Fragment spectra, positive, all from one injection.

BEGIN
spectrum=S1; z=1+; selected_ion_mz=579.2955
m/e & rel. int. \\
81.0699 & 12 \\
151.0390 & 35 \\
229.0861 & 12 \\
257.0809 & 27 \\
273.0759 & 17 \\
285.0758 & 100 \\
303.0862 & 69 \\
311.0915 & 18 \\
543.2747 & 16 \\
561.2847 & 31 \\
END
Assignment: Ion formula C34H43O8+; adduct and structure open. Confidence 0.99. Eluted at 399 s.
Fragment ions: 81.0699 = C6H9+ | 151.0390 = C8H7O3+ | 229.0861 = C14H13O3+ | 257.0809 = C15H13O4+ | 273.0759 = C15H13O5+ | 285.0758 = C16H13O5+ | 303.0862 = C16H15O6+ | 311.0915 = C18H15O5+ | 543.2747 = C34H39O6+ | 561.2847 = C34H41O7+

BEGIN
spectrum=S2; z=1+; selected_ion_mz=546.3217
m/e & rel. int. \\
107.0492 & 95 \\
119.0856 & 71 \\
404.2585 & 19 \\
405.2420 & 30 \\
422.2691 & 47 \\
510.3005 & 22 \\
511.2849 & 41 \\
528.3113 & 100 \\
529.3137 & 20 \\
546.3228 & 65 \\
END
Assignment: Ion formula C34H44NO5+; adduct and structure open. Confidence 0.98. Eluted at 389 s.
Fragment ions: 107.0492 = C7H7O+ | 119.0856 = C9H11+ | 404.2585 = C27H34NO2+ | 405.2420 = C27H33O3+ | 422.2691 = C27H36NO3+ | 510.3005 = C34H40NO3+ | 511.2849 = C34H39O4+ | 528.3113 = C34H42NO4+ | 546.3228 = C34H44NO5+ (precursor)

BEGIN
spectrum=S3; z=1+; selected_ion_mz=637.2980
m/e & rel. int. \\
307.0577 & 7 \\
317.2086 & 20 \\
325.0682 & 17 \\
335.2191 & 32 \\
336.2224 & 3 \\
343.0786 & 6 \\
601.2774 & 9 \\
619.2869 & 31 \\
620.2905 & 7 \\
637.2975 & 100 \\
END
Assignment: C34H46NaO10+; most likely C34H46O10 as [M+Na]+. No structure assigned. Likely class: Benzene and substituted derivatives. Confidence 0.95. Eluted at 398 s.
Fragment ions: 307.0577 = C16H12NaO5+ | 317.2086 = C18H30NaO3+ | 325.0682 = C16H14NaO6+ | 335.2191 = C18H32NaO4+ | 343.0786 = C16H16NaO7+ | 619.2869 = C34H44NaO9+ | 637.2975 = C34H46NaO10+ (precursor)

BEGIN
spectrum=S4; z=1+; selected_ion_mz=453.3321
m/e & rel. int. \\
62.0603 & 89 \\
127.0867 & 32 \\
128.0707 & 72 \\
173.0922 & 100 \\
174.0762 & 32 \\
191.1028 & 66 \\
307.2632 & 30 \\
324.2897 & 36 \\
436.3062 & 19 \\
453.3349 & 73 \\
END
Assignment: Ion formula C25H45N2O5+; adduct and structure open. Confidence 1.00. Eluted at 389 s.
Fragment ions: 62.0603 = C2H8NO+ | 127.0867 = C6H11N2O+ | 128.0707 = C6H10NO2+ | 173.0922 = C7H13N2O3+ | 174.0762 = C7H12NO4+ | 191.1028 = C7H15N2O4+ | 307.2632 = C20H35O2+ | 324.2897 = C20H38NO2+ | 436.3062 = C25H42NO5+ | 453.3349 = C25H45N2O5+ (precursor)

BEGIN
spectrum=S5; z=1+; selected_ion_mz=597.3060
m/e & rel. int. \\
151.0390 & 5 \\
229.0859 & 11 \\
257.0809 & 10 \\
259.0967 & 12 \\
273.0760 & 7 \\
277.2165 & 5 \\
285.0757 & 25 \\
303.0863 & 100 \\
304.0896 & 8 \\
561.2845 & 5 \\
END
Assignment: Ion formula C34H45O9+; adduct and structure open. Confidence 0.95. Eluted at 409 s.
Fragment ions: 151.0390 = C8H7O3+ | 229.0859 = C14H13O3+ | 257.0809 = C15H13O4+ | 259.0967 = C15H15O4+ | 273.0760 = C15H13O5+ | 277.2165 = C18H29O2+ | 285.0757 = C16H13O5+ | 303.0863 = C16H15O6+ | 561.2845 = C34H41O7+

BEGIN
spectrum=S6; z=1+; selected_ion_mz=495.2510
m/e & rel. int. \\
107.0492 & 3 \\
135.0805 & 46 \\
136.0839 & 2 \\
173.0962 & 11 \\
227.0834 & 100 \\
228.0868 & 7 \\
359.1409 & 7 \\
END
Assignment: C27H40ClO6+; most likely C27H39ClO6 as [M+H]+. No structure assigned. Likely class: Benzene and substituted derivatives. Confidence 0.97. Eluted at 397 s.
Fragment ions: 135.0805 = C9H11O+ | 173.0962 = C12H13O+ | 227.0834 = C12H16ClO2+
Chance of each structure for C27H39ClO6 [M+H]+: CCCCOCCOCC(O)COc1ccc(C(C)(C)c2ccc(OCC(O)CCl)cc2)cc1 (in silico) (22%) | other (78%)

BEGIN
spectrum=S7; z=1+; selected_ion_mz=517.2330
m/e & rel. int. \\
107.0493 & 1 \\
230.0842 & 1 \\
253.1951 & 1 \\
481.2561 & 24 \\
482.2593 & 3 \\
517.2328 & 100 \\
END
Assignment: C27H39ClNaO6+; most likely C27H39ClO6 as [M+Na]+. No structure assigned. Confidence 0.97. Eluted at 397 s.
Fragment ions: 481.2561 = C27H38NaO6+ | 517.2328 = C27H39ClNaO6+ (precursor)

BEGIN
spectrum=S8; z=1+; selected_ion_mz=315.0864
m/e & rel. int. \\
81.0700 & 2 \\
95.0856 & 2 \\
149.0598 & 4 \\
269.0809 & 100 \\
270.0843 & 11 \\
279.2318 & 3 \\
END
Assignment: Ion formula C17H15O6+; adduct and structure open. Confidence 0.95. Eluted at 394 s.
Fragment ions: 269.0809 = C16H13O4+

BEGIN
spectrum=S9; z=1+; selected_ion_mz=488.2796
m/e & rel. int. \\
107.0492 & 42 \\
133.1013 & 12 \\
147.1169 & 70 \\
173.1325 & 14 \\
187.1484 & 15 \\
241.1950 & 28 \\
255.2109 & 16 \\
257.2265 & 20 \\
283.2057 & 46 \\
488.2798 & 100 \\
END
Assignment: Ion formula C31H38NO4+; adduct and structure open. Confidence 0.96. Eluted at 413 s.
Fragment ions: 107.0492 = C7H7O+ | 133.1013 = C10H13+ | 147.1169 = C11H15+ | 173.1325 = C13H17+ | 187.1484 = C14H19+ | 241.1950 = C18H25+ | 255.2109 = C19H27+ | 257.2265 = C19H29+ | 283.2057 = C20H27O+ | 488.2798 = C31H38NO4+ (precursor)

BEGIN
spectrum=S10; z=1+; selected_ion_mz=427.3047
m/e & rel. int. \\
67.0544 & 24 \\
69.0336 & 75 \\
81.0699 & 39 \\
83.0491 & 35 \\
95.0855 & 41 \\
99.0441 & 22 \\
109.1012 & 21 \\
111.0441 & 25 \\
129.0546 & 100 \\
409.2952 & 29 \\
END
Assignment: C24H43O6+; most likely C24H42O6 as [M+H]+. No structure assigned. Likely class: Fatty Acyls. Confidence 0.86. Eluted at 405 s.
Fragment ions: 67.0544 = C5H7+ | 69.0336 = C4H5O+ | 81.0699 = C6H9+ | 83.0491 = C5H7O+ | 95.0855 = C7H11+ | 99.0441 = C5H7O2+ | 109.1012 = C8H13+ | 111.0441 = C6H7O2+ | 129.0546 = C6H9O3+ | 409.2952 = C24H41O5+
Chance of each structure for C24H42O6 [M+H]+: CCCCCC=CCC=CCCCCCCCC(=O)OCC(O)C1OCC(O)C1O (20%) | CCCCCC=CCC=CCCCCCCCC(=O)OC(CO)C1OCC(O)C1O (4%) | CCCCCCC(O)CC=CCCCCCCCC(=O)OC1COC2C(O)COC12 (4%) | other (72%)

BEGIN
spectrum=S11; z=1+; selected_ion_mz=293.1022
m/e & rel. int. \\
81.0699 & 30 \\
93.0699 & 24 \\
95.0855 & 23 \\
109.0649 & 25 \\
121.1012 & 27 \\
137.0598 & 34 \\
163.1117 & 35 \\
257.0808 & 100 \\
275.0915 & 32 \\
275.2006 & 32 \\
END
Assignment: C15H17O6+; most likely C15H16O6 as [M+H]+. No structure assigned. Confidence 1.00. Eluted at 395 s.
Fragment ions: 81.0699 = C6H9+ | 93.0699 = C7H9+ | 95.0855 = C7H11+ | 109.0649 = C7H9O+ | 121.1012 = C9H13+ | 137.0598 = C8H9O2+ | 163.1117 = C11H15O+ | 257.0808 = C15H13O4+ | 275.0915 = C15H15O5+
Chance of each structure for C15H16O6 [M+H]+: Altenuene, COc1cc(O)c2c(c1)C1=CC(O)C(O)CC1(C)OC2=O (21%) | other (79%)

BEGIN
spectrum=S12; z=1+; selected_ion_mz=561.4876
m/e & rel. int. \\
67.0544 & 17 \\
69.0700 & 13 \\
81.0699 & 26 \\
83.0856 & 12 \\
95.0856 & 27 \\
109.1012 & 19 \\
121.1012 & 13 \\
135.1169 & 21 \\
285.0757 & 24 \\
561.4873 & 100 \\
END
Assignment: Ion formula C36H65O4+; adduct and structure open. Confidence 0.99. Eluted at 407 s.
Fragment ions: 67.0544 = C5H7+ | 69.0700 = C5H9+ | 81.0699 = C6H9+ | 83.0856 = C6H11+ | 95.0856 = C7H11+ | 109.1012 = C8H13+ | 121.1012 = C9H13+ | 135.1169 = C10H15+ | 561.4873 = C36H65O4+ (precursor)

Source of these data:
Species: Alternaria
MS platform: Q Exactive
Sample: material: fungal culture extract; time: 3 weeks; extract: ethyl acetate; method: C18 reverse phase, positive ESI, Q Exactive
Project: Chemical and Genetic Fungal Diversity
